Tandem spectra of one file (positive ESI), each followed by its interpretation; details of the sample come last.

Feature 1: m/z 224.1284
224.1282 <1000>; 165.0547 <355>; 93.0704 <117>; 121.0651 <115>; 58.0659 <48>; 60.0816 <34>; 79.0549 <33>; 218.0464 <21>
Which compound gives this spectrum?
The ion is C12H18NO3+. RT 10.1 min.
Fragment ions: 58.0659 C3H8N+ | 60.0816 C3H10N+ | 79.0549 C6H7+ | 93.0704 C7H9+ | 121.0651 C8H9O+ | 165.0547 C9H9O3+ | 224.1282 C12H18NO3+ (precursor)
Structure candidates for C12H18NO3 [M]+, most likely first: tyrosine betaine, C[N+](C)(C)C(Cc1ccc(O)cc1)C(=O)O 0.10 | C[N+](C)(C)CC(OC(=O)O)c1ccccc1 (in silico) 0.05 | something else 0.85

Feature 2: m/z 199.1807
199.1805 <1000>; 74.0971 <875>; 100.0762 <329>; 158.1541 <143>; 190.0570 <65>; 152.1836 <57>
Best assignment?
Likely formula C11H22N2O ([M+H]+, ion C11H23N2O+). RT 10.1 min.
Fragment ions: 74.0971 C4H12N+ | 100.0762 C5H10NO+ | 158.1541 C9H20NO+ | 199.1805 C11H23N2O+ (precursor)
Structure candidates for C11H22N2O [M+H]+, most likely first: 3-cyclohexyl-1,1-diethylurea, CCN(CC)C(=O)NC1CCCCC1 0.26 | something else 0.74

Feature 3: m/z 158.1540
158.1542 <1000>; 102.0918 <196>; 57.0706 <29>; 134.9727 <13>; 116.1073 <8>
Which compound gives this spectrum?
Likely formula C9H19NO ([M+H]+, ion C9H20NO+). RT 10.2 min.
Fragment ions: 57.0706 C4H9+ | 102.0918 C5H12NO+ | 116.1073 C6H14NO+ | 158.1542 C9H20NO+ (precursor)

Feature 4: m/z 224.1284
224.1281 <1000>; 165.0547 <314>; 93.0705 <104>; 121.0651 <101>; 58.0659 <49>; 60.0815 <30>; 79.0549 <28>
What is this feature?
The ion is C12H18NO3+. RT 10.2 min.
Fragment ions: 58.0659 C3H8N+ | 60.0815 C3H10N+ | 79.0549 C6H7+ | 93.0705 C7H9+ | 121.0651 C8H9O+ | 165.0547 C9H9O3+ | 224.1281 C12H18NO3+ (precursor)
Structure candidates for C12H18NO3 [M]+, most likely first: tyrosine betaine, C[N+](C)(C)C(Cc1ccc(O)cc1)C(=O)O 0.10 | C[N+](C)(C)CC(OC(=O)O)c1ccccc1 (in silico) 0.05 | something else 0.85

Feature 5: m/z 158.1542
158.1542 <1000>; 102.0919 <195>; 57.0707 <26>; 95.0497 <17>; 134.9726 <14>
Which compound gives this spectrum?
Likely formula C9H19NO ([M+H]+, ion C9H20NO+). RT 10.3 min.
Fragment ions: 57.0707 C4H9+ | 102.0919 C5H12NO+ | 158.1542 C9H20NO+ (precursor)

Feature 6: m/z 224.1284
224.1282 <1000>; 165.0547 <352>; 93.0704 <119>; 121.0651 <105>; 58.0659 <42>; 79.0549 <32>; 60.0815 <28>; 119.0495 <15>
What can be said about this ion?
The ion is C12H18NO3+. RT 10.3 min.
Fragment ions: 58.0659 C3H8N+ | 60.0815 C3H10N+ | 79.0549 C6H7+ | 93.0704 C7H9+ | 119.0495 C8H7O+ | 121.0651 C8H9O+ | 165.0547 C9H9O3+ | 224.1282 C12H18NO3+ (precursor)

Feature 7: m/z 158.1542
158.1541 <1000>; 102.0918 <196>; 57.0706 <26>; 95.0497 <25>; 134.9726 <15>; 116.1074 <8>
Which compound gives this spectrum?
Likely formula C9H19NO ([M+H]+, ion C9H20NO+). RT 10.4 min.
Fragment ions: 57.0706 C4H9+ | 102.0918 C5H12NO+ | 116.1074 C6H14NO+ | 158.1541 C9H20NO+ (precursor)

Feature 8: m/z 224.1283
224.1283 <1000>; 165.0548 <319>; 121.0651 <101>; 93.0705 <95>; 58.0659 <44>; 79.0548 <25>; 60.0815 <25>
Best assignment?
The ion is C12H18NO3+. RT 10.4 min.
Fragment ions: 58.0659 C3H8N+ | 60.0815 C3H10N+ | 79.0548 C6H7+ | 93.0705 C7H9+ | 121.0651 C8H9O+ | 165.0548 C9H9O3+ | 224.1283 C12H18NO3+ (precursor)

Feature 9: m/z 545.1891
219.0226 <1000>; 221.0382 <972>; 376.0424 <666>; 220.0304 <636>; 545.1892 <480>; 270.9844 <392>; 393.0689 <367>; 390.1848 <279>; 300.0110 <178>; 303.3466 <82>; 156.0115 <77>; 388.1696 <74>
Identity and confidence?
Not annotated. RT 10.4 min.

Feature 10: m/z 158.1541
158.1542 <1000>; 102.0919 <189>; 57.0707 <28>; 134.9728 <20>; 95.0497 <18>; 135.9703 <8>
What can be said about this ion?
Likely formula C9H19NO ([M+H]+, ion C9H20NO+). RT 10.5 min.
Fragment ions: 57.0707 C4H9+ | 102.0919 C5H12NO+ | 158.1542 C9H20NO+ (precursor)
Structure candidates for C9H19NO [M+H]+, most likely first: N,N-dibutylformamide, CCCCN(C=O)CCCC 0.10 | N-(2-methylpropyl)pentanamide, CCCCC(=O)NCC(C)C 0.05 | something else 0.85

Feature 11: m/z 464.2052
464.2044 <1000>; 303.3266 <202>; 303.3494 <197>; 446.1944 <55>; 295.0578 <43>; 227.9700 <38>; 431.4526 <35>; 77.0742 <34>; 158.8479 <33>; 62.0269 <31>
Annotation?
Not annotated. RT 10.5 min.

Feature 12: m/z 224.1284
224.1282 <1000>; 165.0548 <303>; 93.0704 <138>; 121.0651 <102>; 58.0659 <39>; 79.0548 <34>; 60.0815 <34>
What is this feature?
The ion is C12H18NO3+. RT 10.5 min.
Fragment ions: 58.0659 C3H8N+ | 60.0815 C3H10N+ | 79.0548 C6H7+ | 93.0704 C7H9+ | 121.0651 C8H9O+ | 165.0548 C9H9O3+ | 224.1282 C12H18NO3+ (precursor)
Structure candidates for C12H18NO3 [M]+, most likely first: tyrosine betaine, C[N+](C)(C)C(Cc1ccc(O)cc1)C(=O)O 0.10 | C[N+](C)(C)CC(OC(=O)O)c1ccccc1 (in silico) 0.05 | something else 0.85

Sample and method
Instrument: Orbitrap QExactive HF
Preparation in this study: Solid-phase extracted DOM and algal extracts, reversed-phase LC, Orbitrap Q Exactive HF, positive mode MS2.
Sample metadata: run type: pooled QC
Data set: DOM Interlab-LCMS 2021 - lab15
